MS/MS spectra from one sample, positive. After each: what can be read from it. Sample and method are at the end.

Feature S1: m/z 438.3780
over 60%: 89.0603	133.0861 | 25 to 60%: 85.1018 [C6H13+]	239.1490 [C10H23O6+]	421.3532 [C23H49O6+ (loss of NH3)] | 5 to 25%: 151.0967 [C6H15O4+]	177.1125 | up to 5%: 97.1016 [C7H13+]	195.1233 [C8H19O5+]
Interpretation: Ion C23H52NO6+, likely [M+NH4]+ of C23H48O6; structure open. Class: Organooxygen compounds. Confidence 0.98. Elutes at 652 s.
Structure candidates for C23H48O6 [M+NH4]+, most likely first: 0.30 2-[2-[2-[2-(2-tridecoxyethoxy)ethoxy]ethoxy]ethoxy]ethanol, CCCCCCCCCCCCCOCCOCCOCCOCCOCCO; 0.70 not listed

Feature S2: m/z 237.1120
over 60%: 95.0859 [C7H11+]	107.0859 [C8H11+]	137.0961 [C9H13O+]	139.1118 [C9H15O+ (loss of C4H2O3)]	187.1483	209.1167 | 25 to 60%: 81.0704 [C6H9+]	85.0290 [C4H5O2+]	85.0653 [C5H9O+]	93.0704 [C7H9+]	105.0702 [C8H9+]	109.1015 [C8H13+]	121.1014 [C9H13+]	135.1171 [C10H15+]	139.0753 [C8H11O2+ (loss of C5H6O2)]	145.1015 [C11H13+ (loss of C2H4O4)]	153.0547 [C8H9O3+ (loss of C5H8O)]	177.1277	181.0495 [C9H9O4+ (loss of C4H8)]	191.1070 [C12H15O2+ (loss of CH2O2)]	219.1749	220.1772
Interpretation: The ion is C13H17O4+. Confidence 0.98. Elutes at 627 s.

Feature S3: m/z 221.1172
over 60%: 221.1171 [C13H17O3+ (precursor)] | 25 to 60%: 137.0598 [C8H9O2+ (loss of C5H8O)]	165.0546 [C9H9O3+ (loss of C4H8)]	193.1223 [C12H17O2+ (loss of CO)] | 5 to 25%: 125.0599 [C7H9O2+ (loss of C6H8O)]	151.1117 [C10H15O+ (loss of C3H2O2)]	161.0961 [C11H13O+ (loss of C2H4O2)]	175.1118 [C12H15O+ (loss of CH2O2)]	179.1066 [C11H15O2+ (loss of C2H2O)] | up to 5%: 95.0496 [C6H7O+]	111.0444 [C6H7O2+]	133.1012 [C10H13+ (loss of C3H4O3)]	147.1168 [C11H15+ (loss of C2H2O3)]	151.0755 [C9H11O2+ (loss of C4H6O)]	203.1066 [C13H15O2+ (loss of H2O)]
Interpretation: The ion is C13H17O3+. Confidence 1.00. Elutes at 610 s.

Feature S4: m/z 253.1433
over 60%: 81.0705 [C6H9+]	95.0860 [C7H11+]	109.1015 [C8H13+] | 25 to 60%: 83.0861 [C6H11+]	85.0653 [C5H9O+]	97.1018 [C7H13+]	107.0860 [C8H11+]	119.0858 [C9H11+]	121.1015 [C9H13+]	123.1169 [C9H15+]	133.1012 [C10H13+]	137.1325 [C10H17+]	147.1170 [C11H15+]	193.1019	193.1210	194.0724	217.1949	221.0961	221.1177 [C13H17O3+ (loss of CH4O)] | 5 to 25%: 93.0705 [C7H9+]	235.1680	235.2061
Interpretation: The ion is C14H21O4+. Confidence 0.99. Elutes at 617 s.

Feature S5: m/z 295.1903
over 60%: 115.0393 [C5H7O3+] | 25 to 60%: 207.1020 [C12H15O3+ (loss of C5H12O)]	222.1208 | 5 to 25%: 81.0704 [C6H9+]	87.0447 [C4H7O2+]	93.0702 [C7H9+]	95.0859 [C7H11+]	105.0703 [C8H9+]	119.0861 [C9H11+]	133.1020 [C10H13+]	135.1172 [C10H15+]	137.0958 [C9H13O+]	145.1015 [C11H13+]	159.0808 [C11H11O+]	161.0959 [C11H13O+]	162.1000	203.1801 [C15H23+ (loss of C2H4O4)]	204.1098	221.1172 [C13H17O3+ (loss of C4H10O)]	235.1498	263.1648 [C16H23O3+ (loss of CH4O)]	277.2185
Interpretation: The ion is C17H27O4+. Confidence 0.99. Elutes at 645 s.

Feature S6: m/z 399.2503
over 60%: 199.0730 [C6H16O5P+] | 25 to 60%: 101.0965 [C6H13O+ (piece *CCOCCCC)]	299.1617 [C12H28O6P+ (piece *OP(=O)(OCCOCCCC)OCCOCCCC)] | 5 to 25%: 83.0861 [C6H11+]	98.9846 [H4O4P+]	125.0000 [C2H6O4P+]	143.0105 [C2H8O5P+]	399.2508 [C18H40O7P+ (precursor)]
Interpretation: Level 2: Tri(butoxyethyl)phosphate | C18H39O7P | [M+H]+ | CCCCOCCOP(=O)(OCCOCCCC)OCCOCCCC. Class: Organic acids and derivatives / Organic phosphoric acids and derivatives. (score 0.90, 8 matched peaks). Elutes at 624 s.

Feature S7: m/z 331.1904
over 60%: 100.0762	111.0445 [C6H7O2+]	271.1694 [C18H23O2+ (loss of C2H4O2)]	331.1901 [C20H27O4+ (precursor)] | 25 to 60%: 115.0757 [C6H11O2+]	129.0548 [C6H9O3+]	143.0705 [C7H11O3+]	161.0811 [C7H13O4+]	183.1169 [C14H15+]	197.1327 [C15H17+]	211.1120 [C15H15O+]	211.1480 [C16H19+]	225.1640 [C17H21+]	253.1587 [C18H21O+ (loss of C2H6O3)]	257.1536 [C17H21O2+ (loss of C3H6O2)]	271.1332 [C17H19O3+ (loss of C3H8O)]	285.1850 [C19H25O2+ (loss of CH2O2)]	299.1642 [C19H23O3+ (loss of CH4O)]	313.1804 [C20H25O3+ (loss of H2O)] | 5 to 25%: 169.1012 [C13H13+]	239.1432 [C17H19O+ (loss of C3H8O3)]	299.1278
Interpretation: The ion is C20H27O4+. Confidence 1.00. Elutes at 609 s.

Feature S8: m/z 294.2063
over 60%: 221.1173 [C13H17O3+ (loss of C4H11N)] | 25 to 60%: 161.0962 [C11H13O+]	203.1068 | 5 to 25%: 165.0547 [C9H9O3+]	175.1119 [C12H15O+]	179.1068 [C11H15O2+]
Interpretation: The ion is C17H28NO3+. Class: Benzene and substituted derivatives. Confidence 1.00. Elutes at 630 s.

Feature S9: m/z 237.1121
over 60%: 191.1067 [C12H15O2+ (loss of CH2O2)]	195.1016 [C11H15O3+ (loss of C2H2O)] | 25 to 60%: 163.1118 [C11H15O+ (loss of C2H2O3)]	209.1169	219.1012	237.1123 [C13H17O4+ (precursor)] | 5 to 25%: 93.0704 [C7H9+]	95.0861 [C7H11+]	107.0860 [C8H11+]	111.0445 [C6H7O2+]	119.0860 [C9H11+]	121.1014 [C9H13+]	135.1170 [C10H15+]	145.1009 [C11H13+ (loss of C2H4O4)]	149.0963 [C10H13O+ (loss of C3H4O3)]	153.0548 [C8H9O3+ (loss of C5H8O)]	163.0394 [C9H7O3+ (loss of C4H10O)]	175.0757 [C11H11O2+ (loss of C2H6O2)]	177.0913 [C11H13O2+ (loss of C2H4O2)]	181.0495 [C9H9O4+ (loss of C4H8)]	181.1216	203.0701 [C12H11O3+ (loss of CH6O)]
Interpretation: The ion is C13H17O4+. Confidence 1.00. Elutes at 613 s.

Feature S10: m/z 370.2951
over 60%: 121.0650 [C8H9O+]	165.0912 [C10H13O2+]	227.1277 [C12H19O4+] | 25 to 60%: 89.0603 | 5 to 25%: 85.1019 [C6H13+]	93.0705 [C7H9+]	95.0497 [C6H7O+]	133.0860	139.0753 [C8H11O2+]	147.0807 [C10H11O+] | up to 5%: 91.0548 [C7H7+]	207.1166
Interpretation: Ion C21H40NO4+, likely [M+NH4]+ of C21H36O4; structure open. Class: Phenol ethers. Confidence 0.99. Elutes at 646 s.
Structure candidates for C21H36O4 [M+NH4]+, most likely first: 0.29 CCCCCCC(C)(C)c1ccc(OCCOCCOCCO)cc1; 0.71 not listed

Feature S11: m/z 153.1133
over 60%: 112.0873 [C5H10N3+ (loss of C2H3N)]	153.1133 [C7H13N4+ (precursor)] | 25 to 60%: 110.0717 [C5H8N3+ (loss of C2H5N)]	111.0797	111.0919 [C6H11N2+ (loss of CH2N2)]	136.0870 [C7H10N3+ (loss of NH3)] | 5 to 25%: 85.0766 [C4H9N2+ (loss of C3H4N2)]	95.0609 [C5H7N2+ (loss of C2H6N2)]	109.0765 [C6H9N2+ (loss of CH4N2)]	126.1028 [C6H12N3+ (loss of HCN)] | up to 5%: 83.0610 [C4H7N2+ (loss of C3H6N2)]	97.0765 [C5H9N2+ (loss of C2H4N2)]
Interpretation: The ion is C7H13N4+. Confidence 1.00. Elutes at 659 s.

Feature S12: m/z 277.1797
over 60%: 235.1692 [C15H23O2+ (loss of C2H2O)]	277.1801 [C17H25O3+ (precursor)] | 25 to 60%: 161.0961 [C11H13O+]	203.1066 [C13H15O2+ (loss of C4H10O)] | 5 to 25%: 165.0546 [C9H9O3+]	175.1118 [C12H15O+]	179.1066 [C11H15O2+ (loss of C6H10O)]	219.1379 [C14H19O2+ (loss of C3H6O)]	221.1172 [C13H17O3+ (loss of C4H8)]
Interpretation: The ion is C17H25O3+. Confidence 1.00. Elutes at 628 s.

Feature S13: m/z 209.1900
over 60%: 209.1900 [C14H25O+ (precursor)] | 5 to 25%: 81.0705 [C6H9+]	93.0704 [C7H9+]	95.0860 [C7H11+]	97.0653 [C6H9O+]	107.0860 [C8H11+]	111.0809 [C7H11O+ (loss of C7H14)]	135.1170 [C10H15+ (loss of C4H10O)] | up to 5%: 79.0548 [C6H7+]	83.0497 [C5H7O+]	83.0861 [C6H11+]	109.1016 [C8H13+]	121.1013 [C9H13+ (loss of C5H12O)]	125.0964 [C8H13O+ (loss of C6H12)]	139.1113 [C9H15O+ (loss of C5H10)]	149.0960	149.1328 [C11H17+ (loss of C3H8O)]	150.0660	150.1023	153.1270 [C10H17O+ (loss of C4H8)]	167.1427 [C11H19O+ (loss of C3H6)]	191.1792 [C14H23+ (loss of H2O)]
Interpretation: The ion is C14H25O+. Confidence 1.00. Elutes at 644 s.

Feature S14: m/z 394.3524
over 60%: 89.0603	195.1228 [C8H19O5+] | 25 to 60%: 133.0861	377.3266 [C21H45O5+ (loss of NH3)] | 5 to 25%: 85.1017 [C6H13+]	107.0707 [C4H11O3+]	151.0967 [C6H15O4+]	177.1124
Interpretation: Ion C21H48NO5+, likely [M+NH4]+ of C21H44O5; structure open. Class: Organooxygen compounds. Confidence 0.95. Elutes at 659 s.
Structure candidates for C21H44O5 [M+NH4]+, most likely first: 0.13 2-[2-[2-(2-tridecoxyethoxy)ethoxy]ethoxy]ethanol, CCCCCCCCCCCCCOCCOCCOCCOCCO; 0.06 2-[2-[2-(2-tridecan-7-yloxyethoxy)ethoxy]ethoxy]ethanol, CCCCCCC(CCCCCC)OCCOCCOCCOCCO; 0.04 CCCCCCCCCCCC(C)OCCOCCOCCOCCO (in silico); 0.77 not listed

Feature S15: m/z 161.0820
over 60%: 120.0559 [C6H6N3+ (loss of C2H3N)]	121.0638 [C6H7N3+•]	161.0824 [C8H9N4+ (precursor)] | 5 to 25%: 79.0297 [C4H3N2+ (loss of C4H6N2)]	93.0453 [C5H5N2+ (loss of C3H4N2)]	134.0715 [C7H8N3+ (loss of HCN)]	138.0663 | up to 5%: 95.0608 [C5H7N2+ (loss of C3H2N2)]	96.0450	107.0608 [C6H7N2+ (loss of C2H2N2)]	119.0608 [C7H7N2+ (loss of CH2N2)]
Interpretation: The ion is C8H9N4+. Confidence 1.00. Elutes at 660 s.

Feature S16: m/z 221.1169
over 60%: 161.0962 [C11H13O+ (loss of C2H4O2)]	165.0547 [C9H9O3+ (loss of C4H8)]	179.1067 [C11H15O2+ (loss of C2H2O)]	221.1172 [C13H17O3+ (precursor)] | 5 to 25%: 133.1013 [C10H13+ (loss of C3H4O3)]	137.0598 [C8H9O2+ (loss of C5H8O)]	175.1119 [C12H15O+ (loss of CH2O2)]	193.1225 [C12H17O2+ (loss of CO)]	203.1067 [C13H15O2+ (loss of H2O)]
Interpretation: The ion is C13H17O3+. Confidence 1.00. Elutes at 623 s.

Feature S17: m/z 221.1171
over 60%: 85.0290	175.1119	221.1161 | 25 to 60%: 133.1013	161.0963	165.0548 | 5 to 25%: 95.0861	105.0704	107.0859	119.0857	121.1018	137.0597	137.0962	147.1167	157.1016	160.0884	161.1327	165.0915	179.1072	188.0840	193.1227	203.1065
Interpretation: Unknown. Elutes at 617 s.

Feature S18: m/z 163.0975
over 60%: 122.0715 [C6H8N3+ (loss of C2H3N)]	163.0978 [C8H11N4+ (precursor)] | 25 to 60%: 81.0453 [C4H5N2+ (loss of C4H6N2)]	82.0532	123.0793 [C6H9N3+•]	136.0870 [C7H10N3+ (loss of HCN)] | 5 to 25%: 95.0609 [C5H7N2+ (loss of C3H4N2)]	97.0765 [C5H9N2+ (loss of C3H2N2)]	120.0557 [C6H6N3+ (loss of C2H5N)]	121.0763 [C7H9N2+ (loss of CH2N2)]	140.0819 | up to 5%: 110.0717 [C5H8N3+ (loss of C3H3N)]	146.0715 [C8H8N3+ (loss of NH3)]
Interpretation: The ion is C8H11N4+. Confidence 1.00. Elutes at 656 s.

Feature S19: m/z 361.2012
over 60%: 147.0805 [C10H11O+]	179.1068 [C11H15O2+]	223.1334 [C13H19O3+]	269.1542 [C18H21O2+ (loss of C3H8O3)]	275.1279 [C16H19O4+ (loss of C5H10O)] | 25 to 60%: 119.0857 [C9H11+]	171.1168 [C13H15+]	187.1118 [C13H15O+]	199.1116 [C14H15O+]	213.1270	215.1065 [C14H15O2+]	227.1436 [C16H19O+]	241.1219	241.1589 [C17H21O+]	261.1118	283.1699 [C19H23O2+ (loss of C2H6O3)]	297.1487 [C19H21O3+ (loss of C2H8O2)]	301.1807 [C19H25O3+ (loss of C2H4O2)]	329.1376	329.1750 [C20H25O4+ (loss of CH4O)]	343.2279	361.2006 [C21H29O5+ (precursor)]
Interpretation: The ion is C21H29O5+. Confidence 1.00. Elutes at 613 s.

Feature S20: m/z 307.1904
over 60%: 233.1537 [C15H21O2+ (loss of C3H6O2)] | 25 to 60%: 159.1169 [C12H15+]	251.0466	275.1645 [C17H23O3+ (loss of CH4O)]	307.1906 [C18H27O4+ (precursor)] | 5 to 25%: 95.0860 [C7H11+]	105.0704 [C8H9+]	119.0855 [C9H11+]	121.1016 [C9H13+]	133.1012 [C10H13+]	145.1014 [C11H13+]	147.1168 [C11H15+]	161.1326 [C12H17+]	173.0963 [C12H13O+]	173.1325 [C13H17+]	187.1119 [C13H15O+]	187.1478 [C14H19+]	215.1069	229.1596 [C16H21O+ (loss of C2H6O3)]	247.1301	247.1693 [C16H23O2+ (loss of C2H4O2)]	289.2164
Interpretation: The ion is C18H27O4+. Confidence 1.00. Elutes at 612 s.

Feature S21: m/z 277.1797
over 60%: 85.0290 [C4H5O2+]	221.1172 [C13H17O3+ (loss of C4H8)] | 25 to 60%: 175.1119 [C12H15O+] | 5 to 25%: 95.0859 [C7H11+]	107.0861 [C8H11+]	119.0857 [C9H11+]	121.1012 [C9H13+]	133.1013 [C10H13+]	147.1167 [C11H15+]	157.1012 [C12H13+]	161.0961 [C11H13O+]	165.0548 [C9H9O3+]	171.1163	179.1068 [C11H15O2+ (loss of C6H10O)]	193.1228 [C12H17O2+ (loss of C5H8O)]	203.1070 [C13H15O2+ (loss of C4H10O)]	217.1228 [C14H17O2+ (loss of C3H8O)]	217.1588 [C15H21O+ (loss of C2H4O2)]	245.1533	249.1851 [C16H25O2+ (loss of CO)]	277.1799 [C17H25O3+ (precursor)] | up to 5%: 105.0705 [C8H9+]
Interpretation: The ion is C17H25O3+. Confidence 0.99. Elutes at 616 s.

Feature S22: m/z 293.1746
over 60%: 149.0235 [C8H5O3+]	175.1118 [C12H15O+]	237.1118 | 25 to 60%: 95.0862 [C7H11+]	159.1168 [C12H15+]	161.0963 [C11H13O+]	173.1326 [C13H17+]	181.0497 [C9H9O4+]	191.1064 [C12H15O2+]	195.1013 [C11H15O3+ (loss of C6H10O)]	197.0809 [C10H13O4+ (loss of C7H12)]	209.1172 [C12H17O3+ (loss of C5H8O)]	219.1373	233.1535 [C15H21O2+ (loss of C2H4O2)]	235.1328 [C14H19O3+ (loss of C3H6O)]	261.1494 [C16H21O3+ (loss of CH4O)]	275.1671	293.1765 [C17H25O4+ (precursor)] | 5 to 25%: 121.1016 [C9H13+]	133.1013 [C10H13+]	145.1011 [C11H13+]	201.1278 [C14H17O+ (loss of C3H8O3)]
Interpretation: The ion is C17H25O4+. Confidence 1.00. Elutes at 619 s.

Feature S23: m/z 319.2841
over 60%: 89.0603 | 25 to 60%: 151.0966 [C6H15O4+] | 5 to 25%: 85.1018 [C6H13+]	107.0708 [C4H11O3+]	133.0861
Interpretation: [M+H]+ of C18H38O4. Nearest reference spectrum Triethylene Glycol Monododecyl Ether, C(CCCCCCCC)CCCOCCOCCOCCO; the fit is partial, so an isomer is as likely. Branching and double-bond position are not determined by this spectrum. Elutes at 655 s.

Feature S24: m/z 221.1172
over 60%: 161.0961 [C11H13O+ (loss of C2H4O2)]	165.0547 [C9H9O3+ (loss of C4H8)]	221.1170 [C13H17O3+ (precursor)] | 25 to 60%: 179.1067 [C11H15O2+ (loss of C2H2O)] | 5 to 25%: 133.1012 [C10H13+ (loss of C3H4O3)]	137.0598 [C8H9O2+ (loss of C5H8O)]	165.0910 [C10H13O2+ (loss of C3H4O)]	175.1119 [C12H15O+ (loss of CH2O2)]	193.1223 [C12H17O2+ (loss of CO)]	193.1583	203.1064 [C13H15O2+ (loss of H2O)] | up to 5%: 105.0704 [C8H9+]	107.0861 [C8H11+]	119.0860 [C9H11+]	153.0909 [C9H13O2+ (loss of C4H4O)]	161.1321
Interpretation: The ion is C13H17O3+. Confidence 1.00. Elutes at 629 s.

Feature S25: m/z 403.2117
over 60%: 187.1119 [C13H15O+]	371.1853 [C22H27O5+ (loss of CH4O)]	403.2117 [C23H31O6+ (precursor)] | 25 to 60%: 107.0859 [C8H11+]	119.0857 [C9H11+]	129.0185 [C5H5O4+]	133.1013 [C10H13+]	145.1016 [C11H13+]	185.1325 [C14H17+]	199.1124 [C14H15O+]	223.1483 [C17H19+]	265.1594 [C19H21O+]	269.1537 [C18H21O2+]	279.1385	283.1695 [C19H23O2+]	293.1534	297.1486 [C19H21O3+]	311.1644 [C20H23O3+ (loss of C3H8O3)]	325.1799 [C21H25O3+ (loss of C2H6O3)]	343.1537	343.1910 [C21H27O4+ (loss of C2H4O2)]	353.1755 [C22H25O4+ (loss of CH6O2)]
Interpretation: The ion is C23H31O6+. Confidence 0.97. Elutes at 609 s.

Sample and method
Source given for the study: environmental samples
MS platform: Q Exactive
Preparation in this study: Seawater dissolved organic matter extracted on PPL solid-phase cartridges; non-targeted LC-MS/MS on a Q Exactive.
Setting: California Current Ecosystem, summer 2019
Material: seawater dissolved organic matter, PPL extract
Extract: PPL solid-phase extraction
Data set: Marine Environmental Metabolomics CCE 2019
